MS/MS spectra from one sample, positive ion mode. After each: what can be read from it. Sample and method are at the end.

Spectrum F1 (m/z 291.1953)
67.0552 459 C5H7+; 69.0708 305 C5H9+; 71.0500 311 C4H7O+; 79.0550 391 C6H7+; 81.0707 938 C6H9+; 91.0548 341 C7H7+; 93.0705 511 C7H9+ (loss of C11H18O3); 95.0862 856 C7H11+ (loss of C11H16O3); 97.0654 367 C6H9O+ (loss of C12H18O2); 105.0704 438 C8H9+ (loss of C10H18O3); 107.0862 509 C8H11+ (loss of C10H16O3); 109.0654 747 C7H9O+ (loss of C11H18O2); 109.1017 340 C8H13+ (loss of C10H14O3); 119.0860 577 C9H11+ (loss of C9H16O3); 121.0653 452 C8H9O+ (loss of C10H18O2); 121.1017 679 C9H13+ (loss of C9H14O3); 123.0809 327 C8H11O+ (loss of C10H16O2); 131.0859 608 C10H11+ (loss of C8H16O3); 133.1015 341 C10H13+ (loss of C8H14O3); 135.0808 626 C9H11O+ (loss of C9H16O2); 137.0461 426; 145.1015 500 C11H13+ (loss of C7H14O3); 147.0806 314 C10H11O+ (loss of C8H16O2); 147.1172 330 C11H15+ (loss of C7H12O3); 149.0964 517 C10H13O+ (loss of C8H14O2); 166.0866 303; 273.1852 614 C18H25O2+ (loss of H2O); 291.1960 999 C18H27O3+ precursor
-> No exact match. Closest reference: FA 18:3;O2 ([M+H-H2O]+ 293.2111), shifted by -2.0157 (-H2). Ion formula C18H27O3+. The scaffold is a hypothesis. RT 11.4 min.

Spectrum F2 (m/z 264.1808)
81.0706 63 C6H9+ (loss of C6H17NO5); 93.0706 79 C7H9+ (loss of C5H17NO5); 94.0739 43; 95.0862 59 C7H11+ (loss of C5H15NO5); 105.0705 81 C8H9+ (loss of C4H17NO5); 107.0861 59 C8H11+ (loss of C4H15NO5); 121.1017 74 C9H13+ (loss of C3H13NO5); 123.0810 122 C8H11O+ (loss of C4H15NO4); 123.1173 437 C9H15+ (loss of C3H11NO5); 124.0842 108; 127.0758 64 C7H11O2+ (loss of C5H15NO3); 137.1329 56 C10H17+ (loss of C2H9NO5); 139.0757 103 C8H11O2+ (loss of C4H15NO3); 140.0791 97; 147.1172 429 C11H15+ (loss of CH11NO5); 165.0916 91 C10H13O2+ (loss of C2H13NO3); 165.1278 999 C11H17O+ (loss of CH9NO4); 166.0948 138; 175.1123 50 C12H15O+ (loss of H11NO4); 183.1385 310 C11H19O2+ (loss of CH7NO3); 193.1228 390 C12H17O2+ (loss of H9NO3); 201.1280 52; 211.1333 213 C12H19O3+ (loss of 2 H2O + NH3); 218.1266 93; 219.1386 53; 229.1437 429 C12H21O4+ (loss of H2O + NH3); 246.1208 51; 247.1334 272
-> Ion C12H26NO5+, likely [M+NH4]+ of C12H22O5; structure open. RT 11.5 min.

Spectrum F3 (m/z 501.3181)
84.0815 999 C5H10N+; 86.0971 46 C5H12N+; 109.1016 43 C8H13+; 128.0710 24; 129.1026 39; 130.0866 34; 139.1121 160 C9H15O+; 147.1138 30; 151.1120 55 C10H15O+; 155.1070 62 C9H15O2+; 169.0977 110 C8H13N2O2+; 173.1178 84 C9H17O3+; 193.1231 29; 211.1328 56; 215.1032 95 C9H15N2O4+; 275.2014 30; 293.2119 209 C18H29O3+; 323.1974 23; 421.3073 30; 437.3024 44 C24H41N2O5+ (loss of CH2O2 + H2O); 455.3132 117 C24H43N2O6+ (loss of CH2O2); 501.3191 36 C25H45N2O8+ precursor
-> Best ion formula, uncertain: C25H45N2O8+. This ion alone may not settle the call. RT 11.5 min.

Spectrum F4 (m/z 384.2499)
70.0660 106 C4H8N+; 81.0707 28; 86.0972 999 C5H12N+; 93.0705 23; 95.0862 23; 99.0811 21; 107.0862 23; 109.1017 21; 116.0711 666 C5H10NO2+; 121.1019 24; 123.0809 24; 128.1074 119 C7H14NO+; 132.1024 22; 156.1024 60 C8H14NO2+; 170.1184 22; 180.1024 56 C10H14NO2+; 182.1181 21; 194.1177 25; 195.1003 20; 229.1553 102 C11H21N2O3+ (loss of C8H13NO2); 236.0377 33; 237.0414 52; 241.1010 110; 278.1752 20; 330.2082 41; 339.1190 29; 348.2186 61; 366.2289 58
-> Ion C19H34N3O5+, likely [M+H]+ of C19H33N3O5; structure open. Class: Carboxylic acids and derivatives. RT 11.7 min.
Chance of each structure for C19H33N3O5 [M+H]+: CCC(C)C(NC(C)=O)C(=O)NC(C(=O)N1CCCC1C(=O)O)C(C)CC (in silico), p=0.06 | CCC(C)C(NC(C)=O)C(=O)NC(CC(C)C)C(=O)N1CCCC1C(=O)O (in silico), p=0.05 | not listed, p=0.89

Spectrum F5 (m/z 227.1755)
85.0656 66 C5H9O+ (loss of C7H14N2O); 86.0971 999 C5H12N+ (loss of C7H11NO2); 95.0862 79 C7H11+ (loss of C5H12N2O2); 97.0655 56 C6H9O+ (loss of C6H14N2O); 99.0447 54 C5H7O2+ (loss of C7H16N2); 107.0861 75 C8H11+ (loss of C4H12N2O2); 109.0653 69 C7H9O+ (loss of C5H14N2O); 109.1018 62 C8H13+ (loss of C4H10N2O2); 114.0919 82 C6H12NO+ (loss of C6H11NO); 121.1017 154 C9H13+ (loss of C3H10N2O2); 123.0809 165 C8H11O+ (loss of C4H12N2O); 133.1015 63 C10H13+ (loss of C2H10N2O2); 145.1013 47 C11H13+ (loss of CH10N2O2); 149.0965 95 C10H13O+ (loss of C2H10N2O); 149.1329 93 C11H17+ (loss of CH6N2O2); 154.1594 136 C10H20N+ (loss of C2H3NO2); 163.1121 109 C11H15O+ (loss of CH8N2O); 163.1484 62; 167.1072 77 C10H15O2+ (loss of C2H8N2); 169.0864 161; 173.1329 76; 182.1545 409 C11H20NO+ (loss of CH3NO); 191.1072 125; 191.1436 114; 199.1811 184 C11H23N2O+ (loss of CO); 209.1180 88; 209.1540 118; 227.1760 819 C12H23N2O2+ precursor
-> Ion C12H23N2O2+, likely [M+H]+ of C12H22N2O2; structure open. RT 11.8 min.
Chance of each structure for C12H22N2O2 [M+H]+: Cyclo(L-leucyl-leucyl), CC(C)CC1NC(=O)C(CC(C)C)NC1=O, p=0.28 | Cyclo-(Leu-Ile), CCC(C)C1N=C(O)C(CC(C)C)N=C1O, p=0.18 | cyclo(L-isoleucyl-isoleucyl), CCC(C)C1NC(=O)C(C(C)CC)NC1=O, p=0.05 | 3,3,6,6-tetraethylpiperazine-2,5-dione, CCC1(CC)NC(=O)C(CC)(CC)NC1=O, p=0.03 | not listed, p=0.46

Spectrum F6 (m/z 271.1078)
81.0706 32; 93.0705 27; 95.0862 43 C7H11+ (loss of C8H4N2O3); 97.0655 32; 107.0861 34; 109.1017 39; 115.0758 26; 119.0859 27; 121.1016 49; 123.0809 36; 123.1172 26; 125.0601 26; 133.1015 37; 135.1171 32; 137.0963 26; 139.0756 27; 147.1171 75; 165.1277 110; 175.1121 50 C12H15O+ (loss of C3N2O2); 189.1278 31; 193.1230 65; 207.1384 45; 217.1227 49; 225.1026 999 C14H13N2O+ (loss of CH2O2); 226.1061 32; 229.1435 26; 235.1332 67; 271.1084 28 C15H15N2O3+ precursor
-> Ion C15H15N2O3+, likely [M+H]+ of C15H14N2O3; structure open. RT 11.9 min.

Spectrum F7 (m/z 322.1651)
76.0402 53 C2H6NO2+; 81.0707 40; 86.0972 20; 97.0654 35; 109.0654 57 C7H9O+; 138.0917 32; 151.0757 999 C9H11O2+ (loss of C8H13NO3); 172.0972 117 C8H14NO3+ (loss of C9H10O2); 184.0975 85 C9H14NO3+ (loss of C8H10O2); 203.1072 84 C13H15O2+ (loss of C4H9NO3); 229.1229 133 C15H17O2+ (loss of C2H7NO3); 247.1335 271 C15H19O3+ (loss of C2H5NO2)
-> Ion C17H24NO5+, likely [M+H]+ of C17H23NO5; structure open. RT 12.0 min.
Chance of each structure for C17H23NO5 [M+H]+: Cc1c(O)cc2c(c1C)OC(C)(CCC(=O)NCC(=O)O)CC2 (in silico), p=0.22 | not listed, p=0.78

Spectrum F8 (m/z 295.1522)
67.0552 459 C5H7+; 71.0864 421 C5H11+; 81.0707 606 C6H9+; 83.0863 286 C6H11+; 93.0706 551 C7H9+; 95.0863 656 C7H11+; 97.0655 280 C6H9O+ (loss of C8H15NaO4); 97.1018 388 C7H13+ (loss of C7H11NaO5); 99.0811 516 C6H11O+ (loss of C8H13NaO4); 107.0861 604 C8H11+ (loss of C6H13NaO5); 109.1018 493 C8H13+ (loss of C6H11NaO5); 111.0810 313 C7H11O+ (loss of C7H13NaO4); 119.0861 397 C9H11+ (loss of C5H13NaO5); 121.1017 692 C9H13+ (loss of C5H11NaO5); 123.0422 999 C5H8NaO2+ (loss of C9H16O3); 123.0809 598 C8H11O+ (loss of C6H13NaO4); 125.0603 348 C7H9O2+ (loss of C7H15NaO3); 125.0966 593 C8H13O+ (loss of C6H11NaO4); 133.1015 360 C10H13+ (loss of C4H11NaO5); 135.1173 388 C10H15+ (loss of C4H9NaO5); 149.0967 281 C10H13O+ (loss of C4H11NaO4); 151.1123 580 C10H15O+ (loss of C4H9NaO4); 153.0912 300 C9H13O2+ (loss of C5H11NaO3); 167.1071 353 C10H15O2+ (loss of C4H9NaO3); 181.0840 841 C8H14NaO3+ (loss of C6H10O2); 195.1018 417 C11H15O3+ (loss of C3H9NaO2); 277.2174 448; 295.1536 813 C14H24NaO5+ precursor
-> The ion is C14H24NaO5+. This ion alone may not settle the call. RT 12.0 min.

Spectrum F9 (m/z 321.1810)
69.0707 29; 81.0707 38 C6H9+; 86.0971 422; 95.0498 32; 95.0862 31; 97.0655 22; 99.0812 25; 107.0859 24; 109.0289 39; 109.0654 46; 109.1019 22; 113.0603 20; 120.0812 739 C8H10N+; 128.1074 999 C7H14NO+ (loss of C10H11NO3); 132.1024 26; 149.0603 28 C9H9O2+ (loss of C8H16N2O2); 151.0758 97; 156.1023 61; 162.0918 44; 166.0866 463 C9H12NO2+ (loss of C8H13NO2); 247.1335 30
-> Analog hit: Valylphenylalanine | CC(C)C(N)C(O)=NC(Cc1ccccc1)C(=O)O | [M+H]+ | delta +56.0262 | +C3H4O. That gives C17H24N2O4 ([M+H]+). The formula is firmer than the structure. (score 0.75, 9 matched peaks). RT 12.0 min.

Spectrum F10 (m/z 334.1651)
67.0551 109 C5H7+; 76.0401 175 C2H6NO2+; 81.0706 332 C6H9+; 83.0863 106 C6H11+; 93.0706 129 C7H9+; 95.0861 290 C7H11+; 97.0656 184 C6H9O+; 107.0861 164 C8H11+; 109.0654 180 C7H9O+; 109.1017 257 C8H13+; 116.0708 108 C5H10NO2+; 121.1017 169 C9H13+; 123.0806 101 C8H11O+; 123.1174 131 C9H15+; 125.0965 117 C8H13O+; 130.0655 370 C9H8N+; 133.1018 101 C10H13+; 151.0756 165 C9H11O2+ (loss of C9H13NO3); 165.0916 209 C10H13O2+ (loss of C8H11NO3); 179.0709 145 C10H11O3+ (loss of C8H13NO2); 189.0919 136 C12H13O2+ (loss of C6H11NO3); 203.1072 173 C13H15O2+ (loss of C5H9NO3); 215.1072 140 C14H15O2+ (loss of C4H9NO3); 217.1227 211 C14H17O2+ (loss of C4H7NO3); 231.1385 750 C15H19O2+ (loss of C3H5NO3); 241.1227 254 C16H17O2+ (loss of C2H7NO3); 259.1335 999 C16H19O3+ (loss of C2H5NO2); 288.1605 105 C17H22NO3+ (loss of CH2O2)
-> Ion C18H24NO5+, likely [M+H]+ of C18H23NO5; structure open. Class: Carboxylic acids and derivatives. RT 12.1 min.

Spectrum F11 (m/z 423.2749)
81.0708 162 C6H9+; 93.0706 147 C7H9+; 95.0862 208 C7H11+; 107.0861 160 C8H11+; 109.1019 125 C8H13+; 119.0861 125 C9H11+; 121.1018 139 C9H13+; 133.1013 113 C10H13+; 145.1016 164 C11H13+; 147.1176 148 C11H15+; 157.1016 130 C12H13+; 159.1172 215 C12H15+; 175.1120 112 C12H15O+; 185.1328 221 C14H17+; 197.1332 114 C15H17+; 209.1332 129 C16H17+; 211.1493 111 C16H19+; 229.1594 116 C16H21O+ (loss of C8H18O5); 243.1383 241; 251.1802 116; 305.2266 192; 323.2375 275 C23H31O+ (loss of CH8O5); 333.2219 285 C24H29O+ (loss of H10O5); 341.2480 360 C23H33O2+ (loss of CH6O4); 351.2327 999 C24H31O2+ (loss of H8O4); 357.2444 196; 369.2433 979 C24H33O3+ (loss of 3 H2O); 387.2543 563 C24H35O4+ (loss of 2 H2O)
-> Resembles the [M+H]+ spectrum of 3-alpha-7-beta-12-keto (CC(CCC(=O)O)C1CCC2C3C(O)CC4CC(O)CCC4(C)C3CC(=O)C12C, m/z 407.2792); the precursor differs by +O. Formula C24H38O6, [M+H]+. The formula is firmer than the structure. RT 12.2 min.

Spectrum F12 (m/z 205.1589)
81.0707 232 C6H9+ (loss of C8H12O); 87.0447 451; 93.0703 156 C7H9+ (loss of C7H12O); 95.0862 212 C7H11+ (loss of C7H10O); 105.0705 179 C8H9+ (loss of C6H12O); 107.0859 198 C8H11+ (loss of C6H10O); 109.1015 151 C8H13+ (loss of C6H8O); 117.0705 125 C9H9+ (loss of C5H12O); 119.0859 163 C9H11+ (loss of C5H10O); 121.1016 271 C9H13+ (loss of C5H8O); 123.1174 275 C9H15+ (loss of C5H6O); 124.1208 162; 131.0860 339 C10H11+ (loss of C4H10O); 133.1017 125 C10H13+ (loss of C4H8O); 145.1015 421 C11H13+ (loss of C3H8O); 146.0601 143; 147.1170 148 C11H15+ (loss of C3H6O); 149.0241 154; 159.0806 172; 159.1170 295 C12H15+ (loss of C2H6O); 161.1328 659 C12H17+ (loss of C2H4O); 163.1121 123 C11H15O+ (loss of C3H6); 163.1480 166 C12H19+ (loss of C2H2O); 177.1637 138 C13H21+ (loss of CO); 187.1130 151; 187.1487 999 C14H19+ (loss of H2O); 188.0703 179; 205.1592 675 C14H21O+ precursor
-> The ion is C14H21O+. RT 12.3 min.

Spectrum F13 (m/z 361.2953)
67.0551 147 C5H7+; 69.0708 475 C5H9+; 81.0707 737 C6H9+; 83.0863 357 C6H11+; 85.0655 182 C5H9O+; 95.0862 999 C7H11+; 97.0655 165 C6H9O+; 97.1019 329 C7H13+; 99.0810 154 C6H11O+; 107.0861 183 C8H11+; 109.1017 771 C8H13+; 111.1174 250 C8H15+; 113.0966 153 C7H13O+; 121.1017 213 C9H13+; 123.1173 447 C9H15+; 135.1172 248 C10H15+; 137.1329 298 C10H17+; 139.1120 187 C9H15O+; 147.1172 164 C11H15+; 149.1329 202 C11H17+; 151.1485 183 C11H19+; 161.1329 172 C12H17+; 163.1486 151 C12H19+ (loss of C8H22O5); 179.1434 160 C12H19O+ (loss of C8H22O4); 189.1645 148 C14H21+ (loss of C6H20O5); 207.1749 187; 289.2529 260 C20H33O+ (loss of H8O4); 307.2640 276 C20H35O2+ (loss of 3 H2O)
-> Ion C20H41O5+, likely [M+H]+ of C20H40O5; structure open. RT 12.5 min.

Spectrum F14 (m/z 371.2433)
73.0476 786; 81.0707 779 C6H9+; 91.0583 870; 93.0705 431 C7H9+; 95.0498 390 C6H7O+; 95.0862 619 C7H11+; 97.0654 278 C6H9O+; 107.0861 539 C8H11+; 109.0653 999 C7H9O+; 109.1017 546 C8H13+; 119.0860 347 C9H11+; 121.1017 544 C9H13+; 123.0809 394 C8H11O+; 123.1172 446 C9H15+; 125.0966 333 C8H13O+; 133.1015 372 C10H13+; 135.1173 312 C10H15+; 137.0965 340 C9H13O+; 139.1119 358 C9H15O+; 145.1018 280 C11H13+; 147.1173 339 C11H15+; 149.1328 329 C11H17+; 159.1172 309 C12H15+; 285.0105 872; 297.1697 394 C16H25O5+ (loss of C4H10O); 317.2147 277; 335.2242 362 C20H31O4+ (loss of 2 H2O); 353.2489 955
-> The ion is C20H35O6+. This ion alone may not settle the call. RT 12.5 min.

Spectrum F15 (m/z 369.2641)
69.0716 250; 81.0716 244; 83.0872 178; 93.0715 155; 95.0872 265; 97.0654 127 C6H9O+; 107.0860 186 C8H11+; 109.0653 318 C7H9O+; 109.1016 256 C8H13+; 119.0860 142 C9H11+; 121.1016 270 C9H13+; 123.0809 153 C8H11O+; 123.1173 116 C9H15+; 125.0965 160 C8H13O+; 127.0758 601 C7H11O2+; 133.1015 181 C10H13+; 135.1171 166 C10H15+; 137.0964 139 C9H13O+; 139.1121 148 C9H15O+; 147.1170 155 C11H15+; 151.1120 138 C10H15O+; 161.1329 127 C12H17+; 209.1538 192 C13H21O2+ (loss of C8H16O3); 249.2218 167 C17H29O+ (loss of C4H8O4); 255.1586 130; 277.2168 999 C18H29O2+ (loss of C3H8O3); 333.2235 116; 351.2373 124
-> The ion is C21H37O5+. RT 12.5 min.

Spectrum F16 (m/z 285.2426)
67.0551 226 C5H7+; 69.0707 92 C5H9+; 79.0550 94 C6H7+; 81.0707 334 C6H9+; 83.0863 90 C6H11+; 93.0705 209 C7H9+ (loss of C10H24O3); 95.0862 469 C7H11+ (loss of C10H22O3); 97.0656 91 C6H9O+ (loss of C11H24O2); 97.1018 78 C7H13+ (loss of C10H20O3); 99.0811 123 C6H11O+ (loss of C11H22O2); 107.0861 295 C8H11+ (loss of C9H22O3); 109.0654 75; 109.1018 369 C8H13+ (loss of C9H20O3); 119.0862 96 C9H11+ (loss of C8H22O3); 121.1017 524 C9H13+ (loss of C8H20O3); 123.0810 84 C8H11O+ (loss of C9H22O2); 123.1173 107 C9H15+ (loss of C8H18O3); 125.0967 74 C8H13O+ (loss of C9H20O2); 133.1015 134 C10H13+ (loss of C7H20O3); 135.1172 999 C10H15+ (loss of C7H18O3); 147.1173 106 C11H15+ (loss of C6H18O3); 149.1329 504 C11H17+ (loss of C6H16O3); 161.1328 84; 175.1490 96; 203.1801 92; 221.1539 103; 231.2112 295 C17H27+ (loss of 3 H2O); 249.2218 310 C17H29O+ (loss of 2 H2O)
-> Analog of FA 18:2;O; mass difference -12.0000, -C. So [M+H]+ of C17H32O3. Treat the relationship as a lead only. RT 12.8 min.

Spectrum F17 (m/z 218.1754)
69.0708 51 C5H9+ (loss of C6H15NO3); 81.0707 126 C6H9+ (loss of C5H15NO3); 83.0865 69 C6H11+ (loss of C5H13NO3); 93.0708 25; 95.0860 99 C7H11+ (loss of C4H13NO3); 97.1019 29; 105.0706 30; 107.0862 75 C8H11+ (loss of C3H13NO3); 109.1017 45 C8H13+ (loss of C3H11NO3); 111.0446 27; 111.0810 45 C7H11O+ (loss of C4H13NO2); 112.0479 32; 121.1015 44 C9H13+ (loss of C2H11NO3); 123.1173 201 C9H15+ (loss of C2H9NO3); 137.1329 999 C10H17+ (loss of CH7NO3); 141.1277 34; 147.1172 119 C11H15+ (loss of H9NO3); 155.0705 34; 155.1434 43 C10H19O+ (loss of CH5NO2); 156.0737 48; 159.1172 31; 165.1278 190 C11H17O+ (loss of 2 H2O + NH3); 173.0816 39; 174.0849 80; 183.1385 348 C11H19O2+ (loss of H2O + NH3); 201.1490 413 C11H21O3+ (loss of NH3)
-> The ion is C11H24NO3+. RT 13.0 min.

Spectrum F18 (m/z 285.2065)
67.0551 110 C5H7+; 79.0550 92 C6H7+; 81.0706 182 C6H9+; 83.0862 97 C6H11+; 93.0706 248 C7H9+ (loss of C9H20O4); 95.0862 209 C7H11+ (loss of C9H18O4); 97.0655 90 C6H9O+ (loss of C10H20O3); 107.0861 278 C8H11+ (loss of C8H18O4); 109.1017 146 C8H13+ (loss of C8H16O4); 119.0860 115 C9H11+ (loss of C7H18O4); 121.1016 558 C9H13+ (loss of C7H16O4); 123.0809 106 C8H11O+ (loss of C8H18O3); 133.1016 183; 135.1172 450 C10H15+ (loss of C6H14O4); 137.0964 187 C9H13O+ (loss of C7H16O3); 147.1172 148 C11H15+ (loss of C5H14O4); 149.0966 93 C10H13O+ (loss of C6H16O3); 149.1329 153 C11H17+ (loss of C5H12O4); 151.1122 152 C10H15O+ (loss of C6H14O3); 153.0913 104 C9H13O2+ (loss of C7H16O2); 203.1800 113 C15H23+ (loss of CH6O4); 209.1177 110; 213.1642 158 C16H21+ (loss of H8O4); 221.1543 79; 231.1749 180 C16H23O+ (loss of 3 H2O); 231.2108 89; 249.1854 999 C16H25O2+ (loss of 2 H2O); 249.2216 124
-> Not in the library, but it fragments like 8-hydroxy-8-(3-octyloxiran-2-yl)octanoic acid (CCCCCCCCC1OC1C(O)CCCCCCC(=O)O) offset by -30.0470 = -C2H6. That gives C16H28O4 ([M+H]+). The link is tentative. RT 13.0 min.

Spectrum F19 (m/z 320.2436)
81.0707 31; 93.0704 31; 95.0863 30; 107.0862 34; 109.1017 30; 121.1017 101 C9H13+ (loss of C7H21NO5); 123.0446 37; 133.1015 27; 135.1171 48 C10H15+ (loss of C6H19NO5); 137.0967 37; 141.0547 25; 145.1014 30; 151.1122 35; 153.0915 50 C9H13O2+ (loss of C7H21NO3); 161.0966 34; 163.1121 93 C11H15O+ (loss of C5H19NO4); 181.1228 77; 213.1645 43; 231.1749 69 C16H23O+ (loss of H11NO4); 239.1434 25; 249.1855 999 C16H25O2+ (loss of H9NO3); 250.1889 31; 257.1543 46; 261.1034 27; 267.1389 89; 267.1961 162 C16H27O3+ (loss of 2 H2O + NH3); 285.1495 107; 303.1602 108
-> Ion C16H34NO5+, likely [M+NH4]+ of C16H30O5; structure open. Class: Fatty Acyls. RT 13.1 min.

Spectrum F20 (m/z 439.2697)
59.0501 45 C3H7O+; 81.0706 42 C6H9+; 93.0704 71 C7H9+; 95.0862 300 C7H11+; 107.0861 67 C8H11+; 109.0653 65 C7H9O+; 109.1015 58 C8H13+; 119.0864 38; 121.1016 49 C9H13+; 123.0810 44 C8H11O+; 125.0964 40; 131.0709 36; 131.0861 37; 139.0758 92 C8H11O2+; 145.1016 41 C11H13+; 147.1174 36; 159.1174 48 C12H15+; 191.1431 40 C13H19O+; 199.1487 86 C15H19+; 201.1644 66 C15H21+; 293.2277 65 C22H29+ (loss of C2H10O7); 303.2112 51 C23H27+ (loss of CH12O7); 311.2359 52; 321.2217 242 C23H29O+ (loss of CH10O6); 329.2484 158 C22H33O2+ (loss of C2H6O5); 339.2326 999 C23H31O2+ (loss of CH8O5); 357.2432 464 C23H33O3+ (loss of CH6O4); 375.2544 54 C23H35O4+ (loss of CH2O2 + H2O)
-> Ion C24H39O7+, likely [M+H]+ of C24H38O7; structure open. RT 13.1 min.

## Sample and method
Sample origin: Mus musculus
MS platform: Q-Exactive
Preparation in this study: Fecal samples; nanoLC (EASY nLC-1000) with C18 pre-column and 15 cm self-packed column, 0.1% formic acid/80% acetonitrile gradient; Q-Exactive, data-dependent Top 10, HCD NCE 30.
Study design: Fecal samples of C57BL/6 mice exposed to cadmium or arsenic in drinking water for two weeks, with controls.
Material: feces
Time: 2 weeks exposure
Medium: drinking water
Method: nanoLC Q-Exactive positive DDA
Strain: C57BL/6
Title: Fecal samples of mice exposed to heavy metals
